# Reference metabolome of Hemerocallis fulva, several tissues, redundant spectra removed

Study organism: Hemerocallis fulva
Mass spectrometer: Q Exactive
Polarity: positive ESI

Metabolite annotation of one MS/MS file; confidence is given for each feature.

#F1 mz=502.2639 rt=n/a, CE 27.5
69.0342;40(C4H5O+)  81.0342;52(C5H5O+)  85.0290;100(C4H5O2+)  87.0082;39(C3H3O3+)
97.0288;55(C5H5O2+)  105.0702;42(C8H9+)  107.0859;36(C8H11+)  109.0286;41(C6H5O2+)
127.0391;72(C6H7O3+)  145.1011;43(C11H13+)
ID: Likely formula C24H36O10 ([M+NH4]+, ion C24H40NO10+). Class: Prenol lipids. Estimated probability 0.95.

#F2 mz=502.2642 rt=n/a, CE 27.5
81.0705;51(C6H9+)  93.0704;74(C7H9+)  95.0860;41(C7H11+)  105.0702;100(C8H9+)
107.0857;53(C8H11+)  119.0857;49(C9H11+)  131.0857;48(C10H11+)  145.1011;99(C11H13+)
159.1168;63(C12H15+)  201.1635;59(C15H21+)
ID: Likely formula C24H36O10 ([M+NH4]+, ion C24H40NO10+). Estimated probability 0.96.

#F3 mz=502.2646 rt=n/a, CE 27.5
85.0291;100(C4H5O2+)  93.0704;94(C7H9+)  105.0186;73(C3H5O4+)  105.0703;90(C8H9+)
107.0860;92(C8H11+)  119.0858;73(C9H11+)  127.0392;81(C6H7O3+)  135.1168;76(C10H15+)
145.1012;77(C11H13+)  201.1639;75(C15H21+)
ID: Ion formula C24H40NO10+; adduct and structure open. Estimated probability 0.97.

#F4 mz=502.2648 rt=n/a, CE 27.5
81.0705;42(C6H9+)  93.0704;46(C7H9+)  95.0860;39(C7H11+)  105.0703;82(C8H9+)
107.0859;46(C8H11+)  119.0858;45(C9H11+)  131.0857;47(C10H11+)  145.1012;100(C11H13+)
159.1169;48(C12H15+)  201.1638;70(C15H21+)
ID: Likely formula C24H36O10 ([M+NH4]+, ion C24H40NO10+). Estimated probability 0.96.

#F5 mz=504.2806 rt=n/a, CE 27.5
81.0706;60(C6H9+)  93.0704;100(C7H9+)  95.0861;57(C7H11+)  105.0703;51(C8H9+)
107.0859;50(C8H11+)  109.1015;65(C8H13+)  119.0858;49(C9H11+)  135.1169;43(C10H15+)
147.1168;57(C11H15+)  203.1795;62(C15H23+)
ID: Likely formula C24H38O10 ([M+NH4]+, ion C24H42NO10+). Estimated probability 0.98.

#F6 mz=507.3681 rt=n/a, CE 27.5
67.0550;100(C5H7+)  79.0549;34(C6H7+)  81.0705;72(C6H9+)  93.0704;38(C7H9+)
95.0861;50(C7H11+)  109.1015;59(C8H13+)  229.1433;32(C12H21O4+)  261.2212;32(C18H29O+)
489.3574;48(C30H49O5+)  507.3636;35(C30H51O6+ (precursor))
ID: Ion formula C30H51O6+; adduct and structure open. Estimated probability 0.99.

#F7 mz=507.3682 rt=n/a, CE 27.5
67.0550;100(C5H7+)  79.0549;32(C6H7+)  81.0705;69(C6H9+)  93.0704;39(C7H9+)
95.0861;49(C7H11+)  107.0859;30(C8H11+)  109.1015;70(C8H13+)  229.1436;40(C12H21O4+)
489.3576;47(C30H49O5+)  507.3620;32
ID: Ion formula C30H51O6+; adduct and structure open. Estimated probability 0.99.

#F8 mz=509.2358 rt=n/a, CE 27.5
245.0636;9(C8H14NaO7+)  287.0376;15(C9H12NaO9+)  289.0529;100(C9H14NaO9+)  465.2465;14(C23H38NaO8+)
491.2242;8(C24H36NaO9+)  509.2358;79(C24H38NaO10+ (precursor))
ID: Likely formula C24H38O10 ([M+Na]+, ion C24H38NaO10+). Estimated probability 0.98.

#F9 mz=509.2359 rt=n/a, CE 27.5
243.0471;8(C8H12NaO7+)  245.0633;7(C8H14NaO7+)  261.1829;6(C15H26NaO2+)  287.0374;52(C9H12NaO9+)
289.0530;73(C9H14NaO9+)  465.2463;15(C23H38NaO8+)  491.1358;3  509.2358;100(C24H38NaO10+ (precursor))
ID: Likely formula C24H38O10 ([M+Na]+, ion C24H38NaO10+). Estimated probability 0.96.

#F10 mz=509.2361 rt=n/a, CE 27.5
81.0707;4(C6H9+)  93.0704;3(C7H9+)  119.0189;4  261.1832;3(C15H26NaO2+)
287.0374;24(C9H12NaO9+)  289.0531;26(C9H14NaO9+)  447.2349;7(C23H36NaO7+)  465.2457;23(C23H38NaO8+)
491.2253;50(C24H36NaO9+)  509.2360;100(C24H38NaO10+ (precursor))
ID: Likely formula C24H38O10 ([M+Na]+, ion C24H38NaO10+). Estimated probability 0.96.

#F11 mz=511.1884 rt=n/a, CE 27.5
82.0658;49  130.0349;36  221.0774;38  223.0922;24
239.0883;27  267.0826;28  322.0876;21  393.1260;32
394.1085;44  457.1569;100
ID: Unknown.

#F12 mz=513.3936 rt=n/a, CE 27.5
67.0550;47(C5H7+)  79.0549;33(C6H7+)  81.0706;60(C6H9+)  91.0548;37(C7H7+)
93.0704;41(C7H9+)  95.0861;43(C7H11+)  105.0703;28(C8H9+)  119.0858;25(C9H11+)
133.1013;30(C10H13+)  513.3919;100(C33H53O4+ (precursor))
ID: Ion formula C33H53O4+; adduct and structure open. Estimated probability 0.98.

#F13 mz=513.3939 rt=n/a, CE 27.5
67.0550;45(C5H7+)  79.0549;34(C6H7+)  81.0705;53(C6H9+)  91.0547;30(C7H7+)
93.0703;35(C7H9+)  95.0860;42(C7H11+)  105.0702;26(C8H9+)  119.0857;27(C9H11+)
133.1012;21(C10H13+)  513.3940;100(C33H53O4+ (precursor))
ID: Ion formula C33H53O4+; adduct and structure open. Estimated probability 0.98.

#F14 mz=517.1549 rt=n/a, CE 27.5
89.0391;5(C7H5+)  117.0337;5(C8H5O+)  135.0440;15(C8H7O2+)  145.0283;10(C9H5O2+)
163.0389;100(C9H7O3+)
ID: Ion formula C22H29O14+; adduct and structure open. Estimated probability 1.00.

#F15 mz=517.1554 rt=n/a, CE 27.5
71.0499;6(C4H7O+)  85.0290;10(C4H5O2+)  208.0367;19(C10H8O5+•)  209.0445;100(C10H9O5+)
223.0601;41(C11H11O5+)  371.0974;9(C16H19O10+)
ID: Likely formula C22H28O14 ([M+H]+, ion C22H29O14+). Estimated probability 0.95.
Structure candidates for C22H28O14 [M+H]+, most likely first: 14% Cc1cc(=O)c2c(O)c(O)c(OC3OC(COC4OC(C)C(O)C(O)C4O)C(O)C(O)C3O)cc2o1; 86% other

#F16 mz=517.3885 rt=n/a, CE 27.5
67.0550;29(C5H7+)  79.0549;20(C6H7+)  81.0705;31(C6H9+)  93.0704;29(C7H9+)
95.0860;27(C7H11+)  105.0703;22(C8H9+)  107.0859;18(C8H11+)  119.0857;21(C9H11+)
499.3787;20(C32H51O4+)  517.3879;100(C32H53O5+ (precursor))
ID: Ion formula C32H53O5+; adduct and structure open. Estimated probability 0.98.

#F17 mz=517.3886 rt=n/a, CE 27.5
67.0550;38(C5H7+)  79.0549;30(C6H7+)  81.0705;48(C6H9+)  91.0548;24(C7H7+)
93.0704;35(C7H9+)  95.0860;39(C7H11+)  105.0703;28(C8H9+)  107.0859;23(C8H11+)
119.0857;28(C9H11+)  517.3886;100(C32H53O5+ (precursor))
ID: Ion formula C32H53O5+; adduct and structure open. Estimated probability 0.98.

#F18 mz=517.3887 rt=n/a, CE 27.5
67.0550;25(C5H7+)  79.0549;17(C6H7+)  81.0705;28(C6H9+)  93.0704;24(C7H9+)
95.0860;25(C7H11+)  105.0703;20(C8H9+)  107.0859;20(C8H11+)  119.0857;20(C9H11+)
499.3783;19(C32H51O4+)  517.3869;100(C32H53O5+ (precursor))
ID: Ion formula C32H53O5+; adduct and structure open. Estimated probability 0.98.

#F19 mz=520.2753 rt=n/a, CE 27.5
81.0705;100(C6H9+)  93.0704;40(C7H9+)  95.0860;28(C7H11+)  105.0702;33(C8H9+)
107.0859;40(C8H11+)  119.0857;28(C9H11+)  145.1012;35(C11H13+)  159.1169;28(C12H15+)
201.1637;37(C15H21+)  219.1744;37(C15H23O+)
ID: Likely formula C24H38O11 ([M+NH4]+, ion C24H42NO11+). Estimated probability 0.97.

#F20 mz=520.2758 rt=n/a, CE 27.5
76.0223;29  81.0706;38(C6H9+)  85.0291;52(C4H5O2+)  93.0705;70(C7H9+)
105.0188;29(C3H5O4+)  107.0860;100(C8H11+)  121.1015;43(C9H13+)  127.0392;38(C6H7O3+)
149.1327;84(C11H17+)  373.1795;89
ID: Likely formula C24H38O11 ([M+NH4]+, ion C24H42NO11+). Estimated probability 0.94.

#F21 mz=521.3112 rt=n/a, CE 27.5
89.0392;5(C7H5+)  117.0337;15(C8H5O+)  145.0284;38(C9H5O2+)  149.0599;5(C9H9O2+)
177.0547;100(C10H9O3+)
ID: Ion formula C29H45O8+; adduct and structure open. Class: Cinnamic acids and derivatives. Estimated probability 0.97.

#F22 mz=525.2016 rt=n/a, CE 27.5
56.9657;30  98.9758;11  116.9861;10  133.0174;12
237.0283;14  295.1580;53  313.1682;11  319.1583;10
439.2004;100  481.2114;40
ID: Unassigned.

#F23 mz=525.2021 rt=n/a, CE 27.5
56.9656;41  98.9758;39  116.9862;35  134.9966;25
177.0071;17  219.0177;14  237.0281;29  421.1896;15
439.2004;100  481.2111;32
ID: Not annotated.

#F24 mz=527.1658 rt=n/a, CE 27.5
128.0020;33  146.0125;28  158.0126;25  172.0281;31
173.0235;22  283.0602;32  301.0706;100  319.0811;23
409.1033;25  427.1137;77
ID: No confident match or formula.

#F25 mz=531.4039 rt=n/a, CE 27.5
55.0551;36(C4H7+)  67.0550;85(C5H7+)  79.0549;59(C6H7+)  81.0705;100(C6H9+)
91.0547;41(C7H7+)  93.0704;55(C7H9+)  95.0860;92(C7H11+)  105.0703;29(C8H9+)
119.0858;29(C9H11+)  531.4042;69(C33H55O5+ (precursor))
ID: Ion formula C33H55O5+; adduct and structure open. Estimated probability 0.99.

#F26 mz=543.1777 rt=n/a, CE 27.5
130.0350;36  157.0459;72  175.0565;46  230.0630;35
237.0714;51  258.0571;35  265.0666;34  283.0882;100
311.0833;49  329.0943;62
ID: Not annotated.

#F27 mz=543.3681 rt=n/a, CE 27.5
67.0551;38(C5H7+)  79.0549;46(C6H7+)  81.0706;36(C6H9+)  93.0704;60(C7H9+)
95.0861;46(C7H11+)  107.0859;35(C8H11+)  135.1169;47(C10H15+)  163.1118;59(C11H15O+)
227.1278;100(C12H19O4+)  543.3680;60(C33H51O6+ (precursor))
ID: Ion formula C33H51O6+; adduct and structure open. Estimated probability 0.94.

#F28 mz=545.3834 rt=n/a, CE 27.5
55.0550;33(C4H7+)  67.0550;67(C5H7+)  79.0548;44(C6H7+)  81.0705;60(C6H9+)
91.0547;34(C7H7+)  93.0704;40(C7H9+)  95.0860;43(C7H11+)  105.0702;33(C8H9+)
527.3730;64(C33H51O5+)  545.3834;100(C33H53O6+ (precursor))
ID: Ion formula C33H53O6+; adduct and structure open. Estimated probability 0.94.

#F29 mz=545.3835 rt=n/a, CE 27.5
55.0551;30(C4H7+)  67.0550;64(C5H7+)  79.0549;44(C6H7+)  81.0706;51(C6H9+)
91.0547;34(C7H7+)  93.0704;38(C7H9+)  95.0860;38(C7H11+)  105.0703;35(C8H9+)
527.3724;58(C33H51O5+)  545.3839;100(C33H53O6+ (precursor))
ID: Ion formula C33H53O6+; adduct and structure open. Estimated probability 0.94.

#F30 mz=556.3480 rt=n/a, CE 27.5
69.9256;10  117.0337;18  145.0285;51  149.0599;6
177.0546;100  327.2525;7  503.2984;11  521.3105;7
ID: No annotation.

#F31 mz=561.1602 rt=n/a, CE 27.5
91.0548;9(C7H7+)  119.0494;13(C8H7O+)  147.0440;13(C9H7O2+)  175.0390;20(C10H7O3+)
193.0495;100(C10H9O4+)  207.0652;54(C11H11O4+)  351.1070;5(C17H19O8+)
ID: Ion formula C27H29O13+; adduct and structure open. Estimated probability 1.00.

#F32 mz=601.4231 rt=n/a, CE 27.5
81.0707;22(C6H9+)  93.0704;33(C7H9+)  105.0702;34(C8H9+)  119.0857;49(C9H11+)
121.1013;24(C9H13+)  145.1011;28(C11H13+)  147.0802;27(C10H11O+)  165.0912;44(C10H13O2+)
221.1535;100(C14H21O2+)  601.4238;43(C40H57O4+ (precursor))
ID: Ion formula C40H57O4+; adduct and structure open. Class: Prenol lipids. Estimated probability 0.98.

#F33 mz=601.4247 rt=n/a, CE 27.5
81.0706;57(C6H9+)  91.0548;61(C7H7+)  93.0704;91(C7H9+)  105.0703;99(C8H9+)
107.0860;76(C8H11+)  119.0858;100(C9H11+)  121.1014;89(C9H13+)  133.1013;71(C10H13+)
145.1012;73(C11H13+)  157.1013;66(C12H13+)
ID: Ion formula C40H57O4+; adduct and structure open. Class: Prenol lipids. Estimated probability 0.99.

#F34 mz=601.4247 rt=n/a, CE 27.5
89.0604;88  91.0548;64(C7H7+)  93.0705;84(C7H9+)  105.0703;91(C8H9+)
107.0860;85(C8H11+)  119.0858;100(C9H11+)  121.1015;91(C9H13+)  133.1012;57(C10H13+)
145.1013;81(C11H13+)  167.1069;66(C10H15O2+)
ID: Ion formula C40H57O4+; adduct and structure open. Estimated probability 0.99.

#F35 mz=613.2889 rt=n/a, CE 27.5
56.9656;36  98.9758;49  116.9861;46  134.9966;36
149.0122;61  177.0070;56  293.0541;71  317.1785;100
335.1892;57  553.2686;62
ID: No confident match or formula.

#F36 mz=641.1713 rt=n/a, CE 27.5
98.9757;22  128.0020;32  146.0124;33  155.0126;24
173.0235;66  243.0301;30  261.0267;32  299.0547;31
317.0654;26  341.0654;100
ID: Unassigned.

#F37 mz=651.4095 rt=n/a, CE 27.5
55.0551;32(C4H7+)  67.0550;100(C5H7+)  79.0549;32(C6H7+)  81.0341;54(C5H5O+)
81.0705;66(C6H9+)  83.0498;32(C5H7O+)  91.0547;26(C7H7+)  93.0704;33(C7H9+)
95.0860;45(C7H11+)  109.1014;51(C8H13+)
ID: Ion formula C36H59O10+; adduct and structure open. Estimated probability 0.99.

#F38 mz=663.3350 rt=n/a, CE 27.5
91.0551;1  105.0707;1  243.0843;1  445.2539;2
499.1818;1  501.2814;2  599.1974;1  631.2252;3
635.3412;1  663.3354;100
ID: Unknown.
